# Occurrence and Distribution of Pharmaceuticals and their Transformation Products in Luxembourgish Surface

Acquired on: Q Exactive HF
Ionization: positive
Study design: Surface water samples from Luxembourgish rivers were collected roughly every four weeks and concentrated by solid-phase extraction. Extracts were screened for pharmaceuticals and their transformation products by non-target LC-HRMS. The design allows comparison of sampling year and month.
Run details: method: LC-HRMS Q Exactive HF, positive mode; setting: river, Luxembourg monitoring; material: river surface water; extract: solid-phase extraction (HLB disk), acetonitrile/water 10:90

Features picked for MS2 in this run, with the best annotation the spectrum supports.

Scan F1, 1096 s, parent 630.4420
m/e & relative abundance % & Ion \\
57.0338 & 4.7 & C3H5O+ \\
59.0494 & 91.6 & C3H7O+ \\
103.0755 & 17.2 & C5H11O2+ \\
115.0757 & 2.9 &  \\
117.0912 & 16.2 & C6H13O2+ \\
131.0705 & 100.0 & C6H11O3+ \\
175.1331 & 2.7 &  \\
Ion C30H64NO12+, likely [M+NH4]+ of C30H60O12; structure open.
Structure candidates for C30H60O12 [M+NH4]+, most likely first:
  CC(O)COC(C)COC(C)COC(C)COC(C)COC(C)COC(C)COC(C)COC(C)COC(C)C(=O)O (in silico), p=0.11
  CC(O)COC(C)COC(C)COC(C)COC(C)COC(C)COC(C)COC(C)COC(C)COCCC(=O)O, p=0.04
  other, p=0.85

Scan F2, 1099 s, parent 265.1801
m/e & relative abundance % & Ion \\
57.0702 & 17.3 & C4H9+ \\
81.0700 & 8.8 & C6H9+ \\
95.0858 & 14.9 & C7H11+ \\
105.0339 & 16.8 & C7H5O+ \\
109.1013 & 11.0 & C8H13+ \\
121.1015 & 10.6 & C9H13+ \\
123.1170 & 7.8 & C9H15+ \\
125.0964 & 9.2 & C8H13O+ \\
149.1329 & 8.1 & C11H17+ \\
153.0547 & 10.4 & C8H9O3+ \\
159.1173 & 9.2 & C12H15+ \\
177.1275 & 8.8 & C12H17O+ (loss of C4H8O2) \\
177.1644 & 7.4 & C13H21+ (loss of C3H4O3) \\
179.0860 & 9.0 &  \\
181.1014 & 7.3 & C14H13+ (loss of C2H12O3) \\
187.1485 & 15.2 & C14H19+ (loss of C2H6O3) \\
194.0729 & 29.2 &  \\
195.1167 & 13.1 & C15H15+ (loss of CH10O3) \\
205.1231 & 10.6 & C13H17O2+ (loss of C3H8O) \\
205.1590 & 34.6 & C14H21O+ (loss of C2H4O2) \\
209.1174 & 41.5 & C12H17O3+ (loss of C4H8) \\
209.1326 & 8.5 &  \\
219.1169 & 21.2 &  \\
219.1749 & 10.6 & C15H23O+ (loss of CH2O2) \\
221.1331 & 8.8 &  \\
223.1119 & 8.9 &  \\
223.1485 & 12.8 &  \\
233.0598 & 9.7 &  \\
233.1170 & 7.0 &  \\
233.1531 & 21.6 & C15H21O2+ (loss of CH4O) \\
237.0912 & 31.2 &  \\
237.1275 & 21.0 &  \\
247.1122 & 15.5 &  \\
247.1479 & 15.2 &  \\
247.1692 & 19.2 & C16H23O2+ (loss of H2O) \\
265.1790 & 100.0 & C16H25O3+ precursor \\
The ion is C16H25O3+.

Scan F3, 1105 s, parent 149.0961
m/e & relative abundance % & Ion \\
55.0182 & 3.4 & C3H3O+ (loss of C7H10) \\
56.9457 & 1.8 &  \\
57.0700 & 2.0 & C4H9+ (loss of C6H4O) \\
58.0752 & 1.5 &  \\
65.0388 & 3.5 & C5H5+ (loss of C5H8O) \\
66.0774 & 1.5 &  \\
66.9808 & 1.6 &  \\
69.0335 & 2.2 & C4H5O+ (loss of C6H8) \\
69.0701 & 4.1 & C5H9+ (loss of C5H4O) \\
79.0543 & 7.4 & C6H7+ (loss of C4H6O) \\
81.0700 & 9.5 & C6H9+ (loss of C4H4O) \\
83.0857 & 2.2 & C6H11+ (loss of C4H2O) \\
84.0464 & 1.7 &  \\
84.9598 & 1.5 &  \\
91.0543 & 8.7 & C7H7+ (loss of C3H6O) \\
93.0701 & 30.2 & C7H9+ (loss of C3H4O) \\
95.0493 & 2.6 & C6H7O+ (loss of C4H6) \\
103.0545 & 1.8 & C8H7+ (loss of C2H6O) \\
105.0337 & 35.6 & C7H5O+ (loss of C3H8) \\
105.0703 & 7.6 & C8H9+ (loss of C2H4O) \\
107.0492 & 3.2 & C7H7O+ (loss of C3H6) \\
107.0857 & 30.5 & C8H11+ (loss of C2H2O) \\
121.0287 & 24.6 &  \\
121.0651 & 20.3 & C8H9O+ (loss of C2H4) \\
121.1014 & 27.8 & C9H13+ (loss of CO) \\
131.0497 & 2.5 &  \\
131.0857 & 7.8 & C10H11+ (loss of H2O) \\
133.1014 & 1.9 &  \\
134.0729 & 3.1 &  \\
149.0964 & 100.0 & C10H13O+ precursor \\
The ion is C10H13O+.
